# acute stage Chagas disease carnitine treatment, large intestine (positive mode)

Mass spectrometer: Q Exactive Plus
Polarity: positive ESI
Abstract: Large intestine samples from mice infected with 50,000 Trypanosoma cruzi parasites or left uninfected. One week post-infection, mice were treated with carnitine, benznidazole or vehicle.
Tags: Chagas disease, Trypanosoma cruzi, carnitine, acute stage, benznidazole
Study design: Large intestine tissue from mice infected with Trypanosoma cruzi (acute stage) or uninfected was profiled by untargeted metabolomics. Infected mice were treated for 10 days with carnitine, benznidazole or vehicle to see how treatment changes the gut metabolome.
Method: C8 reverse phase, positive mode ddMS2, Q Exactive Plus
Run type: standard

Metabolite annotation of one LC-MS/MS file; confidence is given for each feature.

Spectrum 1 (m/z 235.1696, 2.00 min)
57.071 392 C4H9+
67.055 450 C5H7+
79.055 384 C6H7+
81.070 744 C6H9+
84.960 432
93.070 417 C7H9+
95.086 481 C7H11+
170.914 405
193.930 657
235.169 999 C15H23O2+ (precursor)
Interpretation: The ion is C15H23O2+.

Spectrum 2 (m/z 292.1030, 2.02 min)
67.055 853 C5H7+
81.070 999 C6H9+
91.055 244 C7H7+
93.070 309 C7H9+
95.086 724 C7H11+
109.101 368 C8H13+
121.028 577 C7H5O2+
195.997 273
274.091 290
292.102 299 C11H18NO8+ (precursor)
Interpretation: The ion is C11H18NO8+. This ion alone may not settle the call.

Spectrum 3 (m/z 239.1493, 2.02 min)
55.055 180 C4H7+
57.071 310 C4H9+
67.055 264 C5H7+
69.070 190 C5H9+
71.086 163 C5H11+
81.070 275 C6H9+
83.086 168 C6H11+
89.060 999 C4H9O2+
95.086 348 C7H11+
133.086 444 C6H13O3+
Interpretation: The ion is C10H23O6+.
Chance of each structure for C10H22O6 [M+H]+: pentaethylene glycol, OCCOCCOCCOCCOCCO: 0.30; other: 0.70

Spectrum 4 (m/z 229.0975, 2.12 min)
67.055 63 C5H7+
70.066 52 C4H8N+
86.097 53
95.086 57
183.055 164 C11H7N2O+ (C2H6O lost)
185.083 81 C12H11NO+•
200.071 163 C12H10NO2+ (CH3N lost)
211.086 705 C13H11N2O+ (H2O lost)
212.090 97
229.097 999 C13H13N2O2+ (precursor)
Interpretation: Ion C13H13N2O2+, likely [M+H]+ of C13H12N2O2; structure open.
Chance of each structure for C13H12N2O2 [M+H]+: O=c1c(C=NO)cc2cccc3c2n1CCC3: 0.50; O=c1cc(C=NO)c2cccc3c2n1CCC3: 0.04; other: 0.46

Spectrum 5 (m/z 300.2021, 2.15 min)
57.070 74 C4H9+
69.070 66 C5H9+
81.070 83 C6H9+
83.086 55 C6H11+
89.060 999 C4H9O2+ from *CCOCCO
95.086 67 C7H11+
133.086 420 C6H13O3+ from *CCOCCOCCO
177.112 143
283.174 637
284.178 95
Interpretation: Best structure, with high confidence: Hexaethylene glycol, OCCOCCOCCOCCOCCOCCO (C12H26O7, [M+NH4]+).
Chance of each structure for C12H26O7 [M+NH4]+: Hexaethylene glycol, OCCOCCOCCOCCOCCOCCO: 0.90; other: 0.10

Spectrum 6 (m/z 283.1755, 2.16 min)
55.055 102 C4H7+
57.071 116 C4H9+
69.070 166 C5H9+
71.086 86 C5H11+
81.070 119 C6H9+
83.086 98 C6H11+
89.060 999 C4H9O2+ from *CCOCCO
95.086 127 C7H11+
133.086 388 C6H13O3+ from *CCOCCOCCO
177.112 95 C8H17O4+ from *CCOCCOCCOCCO
Interpretation: Best structure, with high confidence: Hexaethylene glycol, OCCOCCOCCOCCOCCOCCO (C12H26O7, [M+H]+).
Chance of each structure for C12H26O7 [M+H]+: Hexaethylene glycol, OCCOCCOCCOCCOCCOCCO: 0.93; other: 0.07

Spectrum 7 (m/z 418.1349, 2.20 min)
70.066 401 C4H8N+
84.081 497 C5H10N+
122.060 386 C7H8NO+
150.055 788 C8H8NO2+
178.050 519 C9H8NO3+
179.034 464 C9H7O4+
196.060 999 C9H10NO4+
238.071 502 C11H12NO5+
358.115 398 C15H20NO9+ (C2H4O2 lost)
418.134 476 C17H24NO11+ (precursor)
Interpretation: The ion is C17H24NO11+.
Chance of each structure for C17H25NO12 [M+H-H2O]+: CC(=O)NC1C(O)CC(O)(C(=O)O)OC1C(OC(C)=O)C(COC(C)=O)OC(C)=O: 0.04; CC(=O)NC1C(OC(C)=O)CC(O)(C(=O)O)OC1C(OC(C)=O)C(O)COC(C)=O: 0.04; CC(=O)NC1C(OC(C)=O)CC(O)(C(=O)O)OC1C(O)C(COC(C)=O)OC(C)=O: 0.03; other: 0.89

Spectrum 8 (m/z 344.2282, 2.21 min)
79.055 40
81.070 50 C6H9+
89.060 999 C4H9O2+ from *CCOCCO
90.063 41
91.055 43 C7H7+
105.070 41 C8H9+
133.086 543 C6H13O3+ from *CCOCCOCCO
177.112 172 C8H17O4+ from *CCOCCOCCOCCO
327.201 481
328.204 86
Interpretation: Best structure, with high confidence: heptaethylene glycol, OCCOCCOCCOCCOCCOCCOCCO (C14H30O8, [M+NH4]+). Class: Organooxygen compounds.
Chance of each structure for C14H30O8 [M+NH4]+: heptaethylene glycol, OCCOCCOCCOCCOCCOCCOCCO: 0.93; other: 0.07

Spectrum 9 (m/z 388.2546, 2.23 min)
70.066 30
84.081 34
87.044 48 C4H7O2+
89.060 999 C4H9O2+ from *CCOCCO
90.063 50
133.086 597 C6H13O3+ from *CCOCCOCCO
177.112 222 C8H17O4+ from *CCOCCOCCOCCO
221.138 31
371.227 385
372.230 71
Interpretation: Best structure, with high confidence: Octaethylene glycol, OCCOCCOCCOCCOCCOCCOCCOCCO (C16H34O9, [M+NH4]+).
Chance of each structure for C16H34O9 [M+NH4]+: Octaethylene glycol, OCCOCCOCCOCCOCCOCCOCCOCCO: 0.90; other: 0.10

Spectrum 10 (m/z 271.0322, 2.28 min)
65.039 94 C5H5+
68.050 87
92.050 461 C6H6N+ from *c1ccc(N)cc1
108.045 656 C6H6NO+
109.048 37
110.060 49 C6H8NO+
116.028 45 C3H6N3S+
156.011 999 C6H6NO2S+ from *S(=O)(=O)c1ccc(N)cc1
157.015 59
271.031 178 C9H11N4O2S2+ (precursor)
Interpretation: Neutral formula C9H10N4O2S2 ([M+H]+); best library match sulfamethizole, SMILES Cc1nnc(NS(=O)(=O)c2ccc(N)cc2)s1. Stereochemistry is not determined.

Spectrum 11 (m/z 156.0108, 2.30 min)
65.039 480 C5H5+ (CHNO2S lost)
68.050 175 C4H6N+ (C2O2S lost)
80.050 67 C5H6N+ (CO2S lost)
92.050 947 C6H6N+ (O2S lost)
93.053 55
108.045 999 C6H6NO+ (OS lost)
109.048 63
110.060 181
113.964 58 C3NO2S+ (C3H6 lost)
156.011 75 C6H6NO2S+ (precursor)
Interpretation: The ion is C6H6NO2S+.

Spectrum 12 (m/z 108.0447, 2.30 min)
53.039 34 C4H5+ (C2HNO lost)
60.045 17
67.055 42
77.999 88
79.055 19
80.050 691 C5H6N+ (CO lost)
81.053 36
86.007 18
87.004 173
108.045 999 C6H6NO+ (precursor)
Interpretation: The ion is C6H6NO+. Possibly formed in the source.
